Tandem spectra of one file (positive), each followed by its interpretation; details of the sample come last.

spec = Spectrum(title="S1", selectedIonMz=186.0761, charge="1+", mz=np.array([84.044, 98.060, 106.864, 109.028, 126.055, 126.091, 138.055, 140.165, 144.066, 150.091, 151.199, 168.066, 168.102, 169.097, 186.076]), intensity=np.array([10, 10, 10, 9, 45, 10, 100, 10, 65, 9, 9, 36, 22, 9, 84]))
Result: Composition C8H12NO4+; not identified further. Likely class: Organooxygen compounds. (p = 1.00). tR 0.6 min.
Fragment ions: m/z 84.044 C4H6NO+; m/z 98.060 C5H8NO+ (C3H4O3 lost); m/z 109.028 C6H5O2+ (C2H7NO2 lost); m/z 126.055 C6H8NO2+ (C2H4O2 lost); m/z 138.055 C7H8NO2+ (CH4O2 lost); m/z 144.066 C6H10NO3+ (C2H2O lost); m/z 168.066 C8H10NO3+ (H2O lost); m/z 186.076 C8H12NO4+ (precursor)

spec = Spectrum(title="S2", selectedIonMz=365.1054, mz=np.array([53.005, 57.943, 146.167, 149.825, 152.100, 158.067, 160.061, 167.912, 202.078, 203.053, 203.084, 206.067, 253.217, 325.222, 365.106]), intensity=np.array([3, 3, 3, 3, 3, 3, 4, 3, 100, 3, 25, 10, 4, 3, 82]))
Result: Unassigned. tR 0.6 min.

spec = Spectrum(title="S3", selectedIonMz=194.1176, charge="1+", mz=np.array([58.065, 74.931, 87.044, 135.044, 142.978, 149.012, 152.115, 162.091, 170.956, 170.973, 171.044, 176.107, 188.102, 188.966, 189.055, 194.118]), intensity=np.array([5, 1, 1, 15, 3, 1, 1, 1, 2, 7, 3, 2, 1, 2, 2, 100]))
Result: Ion C11H16NO2+, likely [M+H]+ of C11H15NO2; structure open. (p = 0.98). tR 0.6 min.
Fragment ions: m/z 58.065 C3H8N+; m/z 87.044 C4H7O2+; m/z 135.044 C8H7O2+ (C3H9N lost); m/z 162.091 C10H12NO+ (CH4O lost); m/z 176.107 C11H14NO+ (H2O lost); m/z 194.118 C11H16NO2+ (precursor)

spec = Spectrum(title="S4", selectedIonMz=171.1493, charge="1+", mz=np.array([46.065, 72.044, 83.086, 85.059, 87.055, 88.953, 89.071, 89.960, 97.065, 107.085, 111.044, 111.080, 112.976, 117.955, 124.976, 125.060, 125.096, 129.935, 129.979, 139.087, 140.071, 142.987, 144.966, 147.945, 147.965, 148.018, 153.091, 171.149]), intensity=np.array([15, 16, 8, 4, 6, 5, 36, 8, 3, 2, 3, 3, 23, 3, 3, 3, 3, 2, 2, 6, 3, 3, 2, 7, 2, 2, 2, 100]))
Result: Ion C9H19N2O+, likely [M+H]+ of C9H18N2O; structure open. (p = 0.94). tR 0.6 min.
Fragment ions: m/z 46.065 C2H8N+; m/z 72.044 C3H6NO+ (C6H13N lost); m/z 83.086 C6H11+ (C3H8N2O lost); m/z 87.055 C3H7N2O+ (C6H12 lost); m/z 89.071 C3H9N2O+ (C6H10 lost); m/z 97.065 C6H9O+ (C3H10N2 lost); m/z 107.085 C8H11+ (CH8N2O lost); m/z 111.080 C7H11O+ (C2H8N2 lost); m/z 125.096 C8H13O+ (CH6N2 lost); m/z 171.149 C9H19N2O+ (precursor)

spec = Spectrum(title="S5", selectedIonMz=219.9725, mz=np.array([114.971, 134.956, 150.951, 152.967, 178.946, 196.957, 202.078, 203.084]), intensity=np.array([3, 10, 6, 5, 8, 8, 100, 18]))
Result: Unknown. tR 0.9 min.

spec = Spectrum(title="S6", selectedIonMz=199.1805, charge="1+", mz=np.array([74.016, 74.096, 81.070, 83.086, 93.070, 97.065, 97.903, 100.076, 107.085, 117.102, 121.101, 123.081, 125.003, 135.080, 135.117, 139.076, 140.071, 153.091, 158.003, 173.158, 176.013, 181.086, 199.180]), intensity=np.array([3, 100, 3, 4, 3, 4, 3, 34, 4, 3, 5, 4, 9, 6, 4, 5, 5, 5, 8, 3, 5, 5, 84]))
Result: Ion C11H23N2O+, likely [M+H]+ of C11H22N2O; structure open. Likely class: Organic carbonic acids and derivatives. (p = 0.96). tR 1.1 min.
Possible structures for C11H22N2O [M+H]+ (probability): 3-cyclohexyl-1,1-diethylurea, CCN(CC)C(=O)NC1CCCCC1, p=0.25; 3-(cyclopentylmethyl)-1,1-diethylurea, CCN(CC)C(=O)NCC1CCCC1, p=0.06; not listed, p=0.69
Fragment ions: m/z 74.096 C4H12N+; m/z 83.086 C6H11+; m/z 97.065 C6H9O+; m/z 100.076 C5H10NO+ (C6H13N lost); m/z 121.101 C9H13+ (C2H10N2O lost); m/z 199.180 C11H23N2O+ (precursor)

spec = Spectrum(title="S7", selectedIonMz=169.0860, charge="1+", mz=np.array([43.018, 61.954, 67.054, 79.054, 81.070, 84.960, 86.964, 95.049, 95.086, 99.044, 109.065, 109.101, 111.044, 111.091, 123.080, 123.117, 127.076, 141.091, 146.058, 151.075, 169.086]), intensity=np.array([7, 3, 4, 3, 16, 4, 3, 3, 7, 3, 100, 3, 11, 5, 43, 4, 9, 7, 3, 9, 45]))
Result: Ion C9H13O3+, likely [M+H]+ of C9H12O3; structure open. (p = 0.82). tR 1.2 min.
Possible structures for C9H12O3 [M+H]+ (probability): 3-methyl-2-(3-oxobutyl)-2H-furan-5-one, CC(=O)CCC1OC(=O)C=C1C, p=0.27; 3,5-dimethyl-5-(2-oxopropyl)furan-2-one, CC(=O)CC1(C)C=C(C)C(=O)O1, p=0.14; CC(=O)CCC1=C(C)COC1=O (in silico), p=0.05; not listed, p=0.54
Fragment ions: m/z 43.018 C2H3O+; m/z 81.070 C6H9+ (C3H4O3 lost); m/z 95.086 C7H11+ (C2H2O3 lost); m/z 109.065 C7H9O+ (C2H4O2 lost); m/z 111.044 C6H7O2+ (C3H6O lost); m/z 123.080 C8H11O+ (CH2O2 lost); m/z 127.076 C7H11O2+ (C2H2O lost); m/z 141.091 C8H13O2+ (CO lost); m/z 151.075 C9H11O2+ (H2O lost); m/z 169.086 C9H13O3+ (precursor)

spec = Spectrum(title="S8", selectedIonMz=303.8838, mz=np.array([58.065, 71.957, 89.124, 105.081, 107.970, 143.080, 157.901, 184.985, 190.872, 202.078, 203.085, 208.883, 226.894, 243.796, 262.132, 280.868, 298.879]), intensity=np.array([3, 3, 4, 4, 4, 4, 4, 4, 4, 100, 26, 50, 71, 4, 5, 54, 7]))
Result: Unassigned. tR 1.3 min.

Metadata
Listed for the study as a whole: Synechococcus, environmental samples
Acquired on: Orbitrap Exploris 480
Study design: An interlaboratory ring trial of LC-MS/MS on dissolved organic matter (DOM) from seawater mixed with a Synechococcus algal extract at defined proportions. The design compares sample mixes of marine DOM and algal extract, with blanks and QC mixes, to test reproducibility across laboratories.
This injection: material: algal extract only; method: Pos mode, MS2, Orbitrap Exploris 480, C18
Data set: DOM Interlab Ring Trial LCMS - Lab 26
